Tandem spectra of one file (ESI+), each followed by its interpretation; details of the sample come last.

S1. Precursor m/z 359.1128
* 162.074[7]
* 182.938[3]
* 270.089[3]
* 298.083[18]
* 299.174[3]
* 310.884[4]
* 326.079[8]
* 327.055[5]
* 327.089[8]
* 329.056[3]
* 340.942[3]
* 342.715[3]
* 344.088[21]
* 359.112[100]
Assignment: C19H19O7+; most likely C19H18O7 as [M+H]+. No structure assigned. It comes off at 241 s.

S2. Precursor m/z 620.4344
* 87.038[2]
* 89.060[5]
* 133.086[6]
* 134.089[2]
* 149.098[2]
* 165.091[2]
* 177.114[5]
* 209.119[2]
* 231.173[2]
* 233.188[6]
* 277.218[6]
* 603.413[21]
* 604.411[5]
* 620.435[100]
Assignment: Ion formula C32H62NO10+; adduct and structure open. It comes off at 533 s.
Peak formulas, by exact mass: 620.435 C32H62NO10+ (precursor); 603.413 C32H59O10+ loss of NH3; 231.173 C16H23O+; 165.091 C10H13O2+; 133.086 C6H13O3+; 89.060 C4H9O2+

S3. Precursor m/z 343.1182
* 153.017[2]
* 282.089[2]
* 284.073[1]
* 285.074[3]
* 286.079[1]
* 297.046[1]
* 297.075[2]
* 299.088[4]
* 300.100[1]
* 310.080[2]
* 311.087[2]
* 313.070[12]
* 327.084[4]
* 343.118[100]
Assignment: Scutellarein tetramethyl ether, COc1ccc(-c2cc(=O)c3c(OC)c(OC)c(OC)cc3o2)cc1 or a close isomer (C19H18O6, [M+H]+). It comes off at 319 s.
Chance of each structure for C19H18O6 [M+H]+: Scutellarein tetramethyl ether, COc1ccc(-c2cc(=O)c3c(OC)c(OC)c(OC)cc3o2)cc1 38%; 2-(4-hydroxy-3-methylphenyl)-5,6,7-trimethoxychromen-4-one, COc1cc2oc(-c3ccc(O)c(C)c3)cc(=O)c2c(OC)c1OC 3%; none of these 59%
Peak formulas, by exact mass: 343.118 C19H19O6+ (precursor); 327.084 C18H15O6+ loss of CH4; 313.070 C17H13O6+ loss of C2H6; 299.088 C17H15O5+ loss of C2H4O; 297.075 C17H13O5+ loss of C2H6O; 285.074 C16H13O5+ loss of C3H6O; 153.017 C7H5O4+

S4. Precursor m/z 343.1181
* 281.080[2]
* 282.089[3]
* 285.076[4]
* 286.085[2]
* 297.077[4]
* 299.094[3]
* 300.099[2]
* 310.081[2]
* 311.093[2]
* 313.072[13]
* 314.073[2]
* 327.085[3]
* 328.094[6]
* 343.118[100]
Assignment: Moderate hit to Scutellarein tetramethyl ether, COc1ccc(-c2cc(=O)c3c(OC)c(OC)c(OC)cc3o2)cc1; C19H18O6 as [M+H]+. The formula is firmer than the structure. It comes off at 318 s.
Peak formulas, by exact mass: 343.118 C19H19O6+ (precursor); 327.085 C18H15O6+ loss of CH4; 313.072 C17H13O6+ loss of C2H6; 311.093 C18H15O5+ loss of CH4O; 297.077 C17H13O5+ loss of C2H6O; 285.076 C16H13O5+ loss of C3H6O; 281.080 C17H13O4+ loss of C2H6O2

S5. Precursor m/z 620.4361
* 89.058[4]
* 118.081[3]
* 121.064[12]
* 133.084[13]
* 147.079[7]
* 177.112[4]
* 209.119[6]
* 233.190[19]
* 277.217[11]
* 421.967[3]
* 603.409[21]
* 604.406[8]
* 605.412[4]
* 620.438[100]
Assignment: Ion formula C32H62NO10+; adduct and structure open. Class: Benzene and substituted derivatives. It comes off at 502 s.
Peak formulas, by exact mass: 620.438 C32H62NO10+ (precursor); 604.406 C31H58NO10+ loss of CH4; 603.409 C32H59O10+ loss of NH3; 277.217 C18H29O2+; 177.112 C8H17O4+; 147.079 C10H11O+; 133.084 C6H13O3+; 121.064 C8H9O+; 89.058 C4H9O2+

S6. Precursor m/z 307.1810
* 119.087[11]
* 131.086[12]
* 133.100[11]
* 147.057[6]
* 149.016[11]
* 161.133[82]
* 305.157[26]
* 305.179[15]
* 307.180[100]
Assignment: Ion formula C20H23N2O+; adduct and structure open. It comes off at 493 s.
Peak formulas, by exact mass: 307.180 C20H23N2O+ (precursor); 161.133 C12H17+; 133.100 C10H13+; 131.086 C10H11+; 119.087 C9H11+

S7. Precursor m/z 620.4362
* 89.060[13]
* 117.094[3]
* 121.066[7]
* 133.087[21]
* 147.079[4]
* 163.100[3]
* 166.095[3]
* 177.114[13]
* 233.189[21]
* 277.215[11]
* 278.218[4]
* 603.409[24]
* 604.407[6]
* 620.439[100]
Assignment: Ion formula C32H62NO10+; adduct and structure open. Class: Benzene and substituted derivatives. It comes off at 521 s.
Peak formulas, by exact mass: 620.439 C32H62NO10+ (precursor); 604.407 C31H58NO10+ loss of CH4; 603.409 C32H59O10+ loss of NH3; 277.215 C18H29O2+; 147.079 C10H11O+; 121.066 C8H9O+; 89.060 C4H9O2+

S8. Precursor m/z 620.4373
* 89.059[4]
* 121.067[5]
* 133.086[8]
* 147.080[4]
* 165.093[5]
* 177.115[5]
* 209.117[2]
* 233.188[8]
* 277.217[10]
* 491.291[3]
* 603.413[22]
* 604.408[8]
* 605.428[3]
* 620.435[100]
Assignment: Ion formula C32H62NO10+; adduct and structure open. It comes off at 479 s.
Peak formulas, by exact mass: 620.435 C32H62NO10+ (precursor); 604.408 C31H58NO10+ loss of CH4; 603.413 C32H59O10+ loss of NH3; 277.217 C18H29O2+; 209.117 C12H17O3+; 147.080 C10H11O+; 133.086 C6H13O3+; 89.059 C4H9O2+

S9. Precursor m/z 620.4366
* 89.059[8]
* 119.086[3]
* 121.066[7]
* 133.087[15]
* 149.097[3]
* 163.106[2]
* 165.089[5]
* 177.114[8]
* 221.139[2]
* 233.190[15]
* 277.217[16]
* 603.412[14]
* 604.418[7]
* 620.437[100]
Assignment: Ion formula C32H62NO10+; adduct and structure open. It comes off at 477 s.
Peak formulas, by exact mass: 620.437 C32H62NO10+ (precursor); 603.412 C32H59O10+ loss of NH3; 277.217 C18H29O2+; 221.139 C10H21O5+; 165.089 C10H13O2+; 149.097 C10H13O+; 133.087 C6H13O3+; 121.066 C8H9O+; 119.086 C9H11+; 89.059 C4H9O2+

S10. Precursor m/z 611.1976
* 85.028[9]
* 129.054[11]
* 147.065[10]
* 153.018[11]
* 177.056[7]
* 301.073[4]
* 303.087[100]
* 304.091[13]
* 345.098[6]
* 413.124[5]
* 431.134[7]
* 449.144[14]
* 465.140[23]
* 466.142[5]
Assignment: Putatively Hesperidin (C28H34O15, [M+H]+): COc1ccc(C2CC(=O)c3c(O)cc(OC4OC(COC5OC(C)C(O)C(O)C5O)C(O)C(O)C4O)cc3O2)cc1O Could also be Neohesperidin (COc1ccc(C2CC(=O)c3c(O)cc(OC4OC(CO)C(O)C(O)C4OC4OC(C)C(O)C(O)C4O)cc3O2)cc1O). It comes off at 166 s.
Peak formulas, by exact mass: 465.140 C22H25O11+; 449.144 C22H25O10+; 431.134 C22H23O9+; 345.098 C18H17O7+; 303.087 C16H15O6+; 153.018 C7H5O4+; 147.065 C6H11O4+; 129.054 C6H9O3+; 85.028 C4H5O2+

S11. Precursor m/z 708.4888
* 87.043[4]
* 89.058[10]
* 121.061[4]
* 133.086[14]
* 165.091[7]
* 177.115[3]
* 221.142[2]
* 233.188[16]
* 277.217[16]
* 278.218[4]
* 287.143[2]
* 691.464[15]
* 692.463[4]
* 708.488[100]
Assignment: Ion formula C36H70NO12+; adduct and structure open. It comes off at 454 s.
Peak formulas, by exact mass: 708.488 C36H70NO12+ (precursor); 691.464 C36H67O12+ loss of NH3; 287.143 C21H19O+; 277.217 C18H29O2+; 165.091 C10H13O2+; 133.086 C6H13O3+; 87.043 C4H7O2+

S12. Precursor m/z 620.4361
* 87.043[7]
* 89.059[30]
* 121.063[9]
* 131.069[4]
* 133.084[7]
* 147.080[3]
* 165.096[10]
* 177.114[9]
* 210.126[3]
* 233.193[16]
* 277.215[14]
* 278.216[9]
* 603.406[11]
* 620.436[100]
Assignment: Ion formula C32H62NO10+; adduct and structure open. It comes off at 484 s.
Peak formulas, by exact mass: 620.436 C32H62NO10+ (precursor); 603.406 C32H59O10+ loss of NH3; 277.215 C18H29O2+; 210.126 C15H16N+; 147.080 C10H11O+; 133.084 C6H13O3+; 131.069 C6H11O3+; 89.059 C4H9O2+; 87.043 C4H7O2+

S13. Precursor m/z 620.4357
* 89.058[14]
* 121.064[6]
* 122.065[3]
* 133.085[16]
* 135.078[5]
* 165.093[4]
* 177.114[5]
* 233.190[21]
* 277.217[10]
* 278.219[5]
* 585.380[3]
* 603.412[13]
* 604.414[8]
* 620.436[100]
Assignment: Ion formula C32H62NO10+; adduct and structure open. It comes off at 474 s.
Peak formulas, by exact mass: 620.436 C32H62NO10+ (precursor); 603.412 C32H59O10+ loss of NH3; 277.217 C18H29O2+; 133.085 C6H13O3+; 121.064 C8H9O+

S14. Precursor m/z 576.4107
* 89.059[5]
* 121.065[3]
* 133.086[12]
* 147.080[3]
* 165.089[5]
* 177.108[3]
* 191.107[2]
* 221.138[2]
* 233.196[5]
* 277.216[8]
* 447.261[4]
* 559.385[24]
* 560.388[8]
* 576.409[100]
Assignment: Ion formula C30H58NO9+; adduct and structure open. It comes off at 486 s.
Peak formulas, by exact mass: 576.409 C30H58NO9+ (precursor); 559.385 C30H55O9+ loss of NH3; 447.261 C22H39O9+; 277.216 C18H29O2+; 221.138 C10H21O5+; 191.107 C12H15O2+; 165.089 C10H13O2+; 147.080 C10H11O+; 133.086 C6H13O3+; 121.065 C8H9O+; 89.059 C4H9O2+

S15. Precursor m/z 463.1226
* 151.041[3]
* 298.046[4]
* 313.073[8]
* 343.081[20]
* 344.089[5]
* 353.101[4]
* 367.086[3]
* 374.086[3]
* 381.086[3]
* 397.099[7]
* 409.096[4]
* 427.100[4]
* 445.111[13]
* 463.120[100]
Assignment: Ion formula C22H23O11+; adduct and structure open. It comes off at 150 s.
Peak formulas, by exact mass: 463.120 C22H23O11+ (precursor); 445.111 C22H21O10+ loss of H2O; 427.100 C22H19O9+ loss of 2 H2O; 353.101 C20H17O6+; 343.081 C18H15O7+; 313.073 C10H17O11+

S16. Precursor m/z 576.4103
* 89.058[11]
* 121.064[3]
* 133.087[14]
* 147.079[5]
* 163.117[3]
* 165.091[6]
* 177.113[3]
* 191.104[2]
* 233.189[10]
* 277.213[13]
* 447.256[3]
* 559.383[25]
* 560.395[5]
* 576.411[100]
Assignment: Ion formula C30H58NO9+; adduct and structure open. It comes off at 478 s.
Peak formulas, by exact mass: 576.411 C30H58NO9+ (precursor); 559.383 C30H55O9+ loss of NH3; 447.256 C22H39O9+; 277.213 C18H29O2+; 177.113 C8H17O4+; 165.091 C10H13O2+; 147.079 C10H11O+; 121.064 C8H9O+; 89.058 C4H9O2+

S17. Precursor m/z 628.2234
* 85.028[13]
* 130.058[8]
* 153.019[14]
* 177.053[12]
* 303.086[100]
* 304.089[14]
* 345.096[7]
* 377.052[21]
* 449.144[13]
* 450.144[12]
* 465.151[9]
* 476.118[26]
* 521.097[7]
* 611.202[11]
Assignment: Hesperidin, COc1ccc(C2CC(=O)c3c(O)cc(OC4OC(COC5OC(C)C(O)C(O)C5O)C(O)C(O)C4O)cc3O2)cc1O or a close isomer (C28H34O15, [M+NH4]+). It comes off at 167 s.
Chance of each structure for C28H34O15 [M+NH4]+: Hesperidin, COc1ccc(C2CC(=O)c3c(O)cc(OC4OC(COC5OC(C)C(O)C(O)C5O)C(O)C(O)C4O)cc3O2)cc1O 44%; Neohesperidin, COc1ccc(C2CC(=O)c3c(O)cc(OC4OC(CO)C(O)C(O)C4OC4OC(C)C(O)C(O)C4O)cc3O2)cc1O 9%; Clematin, COc1cc(C2CC(=O)c3c(O)cc(OC4OC(COC5OC(C)C(O)C(O)C5O)C(O)C(O)C4O)cc3O2)ccc1O 5%; Cc1cc(C2CC(=O)c3c(O)cc(O)cc3O2)cc(OC2OC(C)C(OC3OC(CO)C(O)C(O)C3O)C(O)C2O)c1O 4%; none of these 38%
Peak formulas, by exact mass: 465.151 C26H25O8+; 450.144 C14H28NO15+; 449.144 C22H25O10+; 345.096 C18H17O7+; 303.086 C16H15O6+; 177.053 C10H9O3+; 153.019 C7H5O4+; 85.028 C4H5O2+

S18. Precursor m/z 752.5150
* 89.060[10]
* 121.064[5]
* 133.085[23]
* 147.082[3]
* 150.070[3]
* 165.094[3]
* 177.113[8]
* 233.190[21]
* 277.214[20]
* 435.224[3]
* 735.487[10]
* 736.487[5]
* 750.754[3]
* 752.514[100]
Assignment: Ion formula C38H74NO13+; adduct and structure open. It comes off at 455 s.
Peak formulas, by exact mass: 752.514 C38H74NO13+ (precursor); 736.487 C37H70NO13+ loss of CH4; 735.487 C38H71O13+ loss of NH3; 435.224 C20H35O10+; 277.214 C18H29O2+; 133.085 C6H13O3+; 121.064 C8H9O+; 89.060 C4H9O2+

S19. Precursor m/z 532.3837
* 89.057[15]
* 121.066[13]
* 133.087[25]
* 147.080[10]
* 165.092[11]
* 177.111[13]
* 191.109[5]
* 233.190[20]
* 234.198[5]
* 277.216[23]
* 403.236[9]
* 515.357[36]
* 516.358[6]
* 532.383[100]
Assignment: Ion formula C28H54NO8+; adduct and structure open. Class: Benzene and substituted derivatives. It comes off at 485 s.
Peak formulas, by exact mass: 532.383 C28H54NO8+ (precursor); 515.357 C28H51O8+ loss of NH3; 277.216 C18H29O2+; 147.080 C10H11O+; 121.066 C8H9O+

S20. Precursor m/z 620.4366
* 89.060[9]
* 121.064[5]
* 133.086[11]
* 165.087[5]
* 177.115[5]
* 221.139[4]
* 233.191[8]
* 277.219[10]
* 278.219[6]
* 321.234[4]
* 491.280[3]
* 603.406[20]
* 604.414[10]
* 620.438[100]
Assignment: Ion formula C32H62NO10+; adduct and structure open. It comes off at 514 s.
Peak formulas, by exact mass: 620.438 C32H62NO10+ (precursor); 603.406 C32H59O10+ loss of NH3; 491.280 C24H43O10+; 221.139 C10H21O5+; 133.086 C6H13O3+; 121.064 C8H9O+; 89.060 C4H9O2+

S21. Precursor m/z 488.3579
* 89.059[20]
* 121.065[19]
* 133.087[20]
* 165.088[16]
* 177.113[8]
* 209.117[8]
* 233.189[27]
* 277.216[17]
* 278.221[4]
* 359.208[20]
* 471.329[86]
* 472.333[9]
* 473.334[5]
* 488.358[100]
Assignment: Ion formula C26H50NO7+; adduct and structure open. It comes off at 456 s.
Peak formulas, by exact mass: 488.358 C26H50NO7+ (precursor); 471.329 C26H47O7+ loss of NH3; 359.208 C18H31O7+; 209.117 C12H17O3+; 121.065 C8H9O+

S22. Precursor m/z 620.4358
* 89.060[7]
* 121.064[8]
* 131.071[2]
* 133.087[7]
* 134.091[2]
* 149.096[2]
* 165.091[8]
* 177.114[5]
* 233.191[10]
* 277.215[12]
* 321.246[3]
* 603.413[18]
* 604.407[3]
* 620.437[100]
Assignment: Ion formula C32H62NO10+; adduct and structure open. Class: Benzene and substituted derivatives. It comes off at 472 s.
Peak formulas, by exact mass: 620.437 C32H62NO10+ (precursor); 604.407 C31H58NO10+ loss of CH4; 603.413 C32H59O10+ loss of NH3; 277.215 C18H29O2+; 165.091 C10H13O2+; 149.096 C10H13O+; 133.087 C6H13O3+; 131.071 C6H11O3+; 121.064 C8H9O+; 89.060 C4H9O2+

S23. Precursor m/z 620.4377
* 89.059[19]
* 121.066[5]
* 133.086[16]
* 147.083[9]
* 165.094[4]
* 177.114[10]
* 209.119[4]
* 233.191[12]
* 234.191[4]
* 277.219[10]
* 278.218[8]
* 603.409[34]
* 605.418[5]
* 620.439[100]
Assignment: Ion formula C32H62NO10+; adduct and structure open. It comes off at 528 s.
Peak formulas, by exact mass: 620.439 C32H62NO10+ (precursor); 603.409 C32H59O10+ loss of NH3; 133.086 C6H13O3+; 121.066 C8H9O+; 89.059 C4H9O2+

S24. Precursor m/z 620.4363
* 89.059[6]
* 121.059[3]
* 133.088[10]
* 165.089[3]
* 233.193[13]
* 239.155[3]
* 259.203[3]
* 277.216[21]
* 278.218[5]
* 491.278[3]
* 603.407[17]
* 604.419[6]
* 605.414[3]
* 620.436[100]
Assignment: Ion formula C32H62NO10+; adduct and structure open. It comes off at 515 s.
Peak formulas, by exact mass: 620.436 C32H62NO10+ (precursor); 603.407 C32H59O10+ loss of NH3; 277.216 C18H29O2+; 259.203 C18H27O+; 165.089 C10H13O2+; 89.059 C4H9O2+

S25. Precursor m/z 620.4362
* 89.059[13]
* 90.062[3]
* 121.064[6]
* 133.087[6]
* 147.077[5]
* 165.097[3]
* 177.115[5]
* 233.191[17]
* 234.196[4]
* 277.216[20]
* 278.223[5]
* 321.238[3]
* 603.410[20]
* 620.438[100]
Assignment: Ion formula C32H62NO10+; adduct and structure open. Class: Benzene and substituted derivatives. It comes off at 481 s.
Peak formulas, by exact mass: 620.438 C32H62NO10+ (precursor); 603.410 C32H59O10+ loss of NH3; 321.238 C20H33O3+; 277.216 C18H29O2+; 121.064 C8H9O+; 89.059 C4H9O2+

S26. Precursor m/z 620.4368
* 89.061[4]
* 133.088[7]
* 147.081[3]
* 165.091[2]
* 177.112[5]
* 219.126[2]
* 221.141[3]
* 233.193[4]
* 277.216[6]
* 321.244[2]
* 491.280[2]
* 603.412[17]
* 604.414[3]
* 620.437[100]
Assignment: Ion formula C32H62NO10+; adduct and structure open. Class: Benzene and substituted derivatives. It comes off at 481 s.
Peak formulas, by exact mass: 620.437 C32H62NO10+ (precursor); 603.412 C32H59O10+ loss of NH3; 491.280 C24H43O10+; 277.216 C18H29O2+; 177.112 C8H17O4+; 165.091 C10H13O2+; 147.081 C10H11O+

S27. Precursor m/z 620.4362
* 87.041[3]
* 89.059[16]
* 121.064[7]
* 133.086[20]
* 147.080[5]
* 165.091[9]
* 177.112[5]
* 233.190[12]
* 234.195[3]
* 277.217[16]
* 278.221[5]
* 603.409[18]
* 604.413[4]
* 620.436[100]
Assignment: C32H62NO10+; most likely C32H58O10 as [M+NH4]+. No structure assigned. It comes off at 454 s.
Chance of each structure for C32H58O10 [M+NH4]+: Igepal CA, CC(C)(C)CC(C)(C)c1ccc(OCCOCCOCCOCCOCCOCCOCCOCCOCCO)cc1 48%; CCCCCCCCc1ccc(OCCOCCOCCOCCOCCOCCOCCOCCOCCO)cc1 17%; CCCCCCCCc1ccccc1OCCOCCOCCOCCOCCOCCOCCOCCOCCO 3%; none of these 32%
Peak formulas, by exact mass: 620.436 C32H62NO10+ (precursor); 603.409 C32H59O10+ loss of NH3; 277.217 C18H29O2+; 177.112 C8H17O4+; 165.091 C10H13O2+; 147.080 C10H11O+; 133.086 C6H13O3+; 121.064 C8H9O+; 89.059 C4H9O2+

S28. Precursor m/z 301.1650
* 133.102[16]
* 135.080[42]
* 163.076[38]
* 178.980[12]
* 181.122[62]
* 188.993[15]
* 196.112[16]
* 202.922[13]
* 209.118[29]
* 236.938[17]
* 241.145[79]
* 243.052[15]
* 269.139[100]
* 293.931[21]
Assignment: Ion formula C15H25O6+; adduct and structure open. This ion alone may not settle the call. It comes off at 348 s.
Peak formulas, by exact mass: 269.139 C14H21O5+ loss of CH4O; 241.145 C13H21O4+ loss of C2H4O2; 209.118 C12H17O3+ loss of C3H8O3; 181.122 C11H17O2+; 163.076 C10H11O2+; 135.080 C9H11O+; 133.102 C10H13+

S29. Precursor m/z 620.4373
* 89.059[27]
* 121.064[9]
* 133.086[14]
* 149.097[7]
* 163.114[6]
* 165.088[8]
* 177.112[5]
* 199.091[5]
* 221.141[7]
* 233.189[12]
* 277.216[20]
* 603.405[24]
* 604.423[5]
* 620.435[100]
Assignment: Ion formula C32H62NO10+; adduct and structure open. Class: Phenol ethers. It comes off at 511 s.
Peak formulas, by exact mass: 620.435 C32H62NO10+ (precursor); 603.405 C32H59O10+ loss of NH3; 277.216 C18H29O2+; 177.112 C8H17O4+; 149.097 C10H13O+; 133.086 C6H13O3+; 121.064 C8H9O+; 89.059 C4H9O2+

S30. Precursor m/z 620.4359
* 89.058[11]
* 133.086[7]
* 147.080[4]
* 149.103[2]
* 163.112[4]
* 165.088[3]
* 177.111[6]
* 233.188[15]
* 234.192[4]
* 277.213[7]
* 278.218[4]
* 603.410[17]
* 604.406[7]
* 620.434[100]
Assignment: Ion formula C32H62NO10+; adduct and structure open. It comes off at 471 s.
Peak formulas, by exact mass: 620.434 C32H62NO10+ (precursor); 604.406 C31H58NO10+ loss of CH4; 603.410 C32H59O10+ loss of NH3; 277.213 C18H29O2+; 177.111 C8H17O4+; 163.112 C11H15O+; 147.080 C10H11O+; 133.086 C6H13O3+; 89.058 C4H9O2+

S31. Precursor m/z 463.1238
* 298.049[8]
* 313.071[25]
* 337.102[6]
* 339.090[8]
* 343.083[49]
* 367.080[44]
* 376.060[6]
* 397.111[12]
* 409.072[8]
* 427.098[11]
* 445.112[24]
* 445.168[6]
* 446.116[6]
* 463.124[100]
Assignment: Ion formula C22H23O11+; adduct and structure open. It comes off at 153 s.
Peak formulas, by exact mass: 463.124 C22H23O11+ (precursor); 445.112 C22H21O10+ loss of H2O; 427.098 C22H19O9+ loss of 2 H2O; 409.072 C18H17O11+ loss of C4H6; 397.111 C18H21O10+ loss of C4H2O; 367.080 C20H15O7+ loss of C2H8O4; 343.083 C18H15O7+; 313.071 C17H13O6+

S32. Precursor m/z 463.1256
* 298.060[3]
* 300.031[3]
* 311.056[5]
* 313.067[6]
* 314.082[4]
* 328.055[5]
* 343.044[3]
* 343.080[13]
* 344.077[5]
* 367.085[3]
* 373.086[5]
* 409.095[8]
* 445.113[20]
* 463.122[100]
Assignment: Ion formula C22H23O11+; adduct and structure open. Class: Flavonoids. It comes off at 149 s.
Peak formulas, by exact mass: 463.122 C22H23O11+ (precursor); 445.113 C22H21O10+ loss of H2O; 343.080 C18H15O7+; 343.044 C17H11O8+; 313.067 C17H13O6+; 311.056 C17H11O6+

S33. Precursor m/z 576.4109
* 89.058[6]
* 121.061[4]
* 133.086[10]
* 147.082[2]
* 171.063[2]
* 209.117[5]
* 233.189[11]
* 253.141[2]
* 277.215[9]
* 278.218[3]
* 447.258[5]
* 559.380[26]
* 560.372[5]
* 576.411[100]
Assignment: Ion formula C30H58NO9+; adduct and structure open. It comes off at 517 s.
Peak formulas, by exact mass: 576.411 C30H58NO9+ (precursor); 560.372 C29H54NO9+ loss of CH4; 559.380 C30H55O9+ loss of NH3; 447.258 C22H39O9+; 277.215 C18H29O2+; 253.141 C14H21O4+; 209.117 C12H17O3+; 133.086 C6H13O3+; 89.058 C4H9O2+

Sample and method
Source: Citrus sinensis
Acquired on: maXis 4G
Run details: extract: ethanol (100%); material: leaf
Dataset: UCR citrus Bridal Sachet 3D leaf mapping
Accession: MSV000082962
